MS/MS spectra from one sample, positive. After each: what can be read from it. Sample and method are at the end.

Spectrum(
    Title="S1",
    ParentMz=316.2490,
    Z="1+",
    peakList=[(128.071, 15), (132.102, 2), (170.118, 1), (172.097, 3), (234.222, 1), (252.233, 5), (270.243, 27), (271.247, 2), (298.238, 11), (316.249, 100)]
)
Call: Composition C17H34NO4+; not identified further. (p = 0.94). It comes off at 4.3 min.

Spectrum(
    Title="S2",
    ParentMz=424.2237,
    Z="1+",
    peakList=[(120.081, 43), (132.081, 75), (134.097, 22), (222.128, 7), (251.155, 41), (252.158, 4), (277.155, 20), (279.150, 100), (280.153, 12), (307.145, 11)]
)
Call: Likely formula C24H29N3O4 ([M+H]+, ion C24H30N3O4+). (p = 0.85). It comes off at 4.3 min.

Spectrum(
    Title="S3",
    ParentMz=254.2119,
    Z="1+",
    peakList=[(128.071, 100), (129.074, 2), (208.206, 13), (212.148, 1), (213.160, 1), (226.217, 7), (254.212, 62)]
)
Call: Composition C15H28NO2+; not identified further. (p = 0.96). It comes off at 4.6 min.

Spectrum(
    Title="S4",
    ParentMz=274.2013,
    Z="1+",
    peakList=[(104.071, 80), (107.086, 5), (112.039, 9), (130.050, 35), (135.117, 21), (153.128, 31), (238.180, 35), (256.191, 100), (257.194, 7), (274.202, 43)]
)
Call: Likely formula C14H27NO4 ([M+H]+, ion C14H28NO4+). (p = 0.99). It comes off at 4.7 min.
Possible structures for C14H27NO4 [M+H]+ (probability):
3-hydroxydecanoyl GABA, CCCCCCCC(O)CC(=O)NCCCC(=O)O (in silico), p=0.11
other, p=0.89

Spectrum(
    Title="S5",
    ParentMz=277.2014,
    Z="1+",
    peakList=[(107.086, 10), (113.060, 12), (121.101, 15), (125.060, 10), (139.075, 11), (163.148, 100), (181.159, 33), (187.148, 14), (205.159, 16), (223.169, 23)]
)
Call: Likely formula C14H28O5 ([M+H]+, ion C14H29O5+). (p = 1.00). It comes off at 4.8 min.

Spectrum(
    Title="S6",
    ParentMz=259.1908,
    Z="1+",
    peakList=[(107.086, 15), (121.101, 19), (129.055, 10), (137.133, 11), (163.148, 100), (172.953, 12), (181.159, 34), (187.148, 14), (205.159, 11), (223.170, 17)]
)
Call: Fragments: 181.159 C12H21O+, 163.148 C12H19+. Likely formula C14H26O4 ([M+H]+, ion C14H27O4+). (p = 0.99). It comes off at 4.8 min.

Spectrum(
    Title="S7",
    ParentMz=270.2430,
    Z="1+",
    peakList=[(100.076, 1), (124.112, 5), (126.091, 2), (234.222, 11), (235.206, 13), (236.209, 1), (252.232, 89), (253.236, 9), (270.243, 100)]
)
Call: Likely formula C16H31NO2 ([M+H]+, ion C16H32NO2+). (p = 0.87). It comes off at 4.9 min.
Possible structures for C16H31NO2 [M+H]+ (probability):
CCCCCCCC1CC(O)CC2(CCCCN2)O1 (in silico), p=0.12
other, p=0.88

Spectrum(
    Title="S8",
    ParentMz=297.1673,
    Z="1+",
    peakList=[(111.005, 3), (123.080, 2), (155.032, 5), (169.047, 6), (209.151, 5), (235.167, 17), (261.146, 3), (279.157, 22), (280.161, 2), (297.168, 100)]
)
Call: Peaks explained: 279.157 C14H24NaO4+, 235.167 C13H24NaO2+, 169.047 C6H10NaO4+, 155.032 C5H8NaO4+. Likely formula C14H26O5 ([M+Na]+, ion C14H26NaO5+). (p = 0.95). It comes off at 5.0 min.

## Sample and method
Organism: Pseudomonas sp. GV091
Acquired on: Q Exactive
This injection: medium: R2A; strain: Pseudomonas sp. GV091; method: C18 reverse phase, positive mode, Q Exactive; extract: methanol-water (1:1); material: culture supernatant
Project: Populus trees 153 microbial isolates
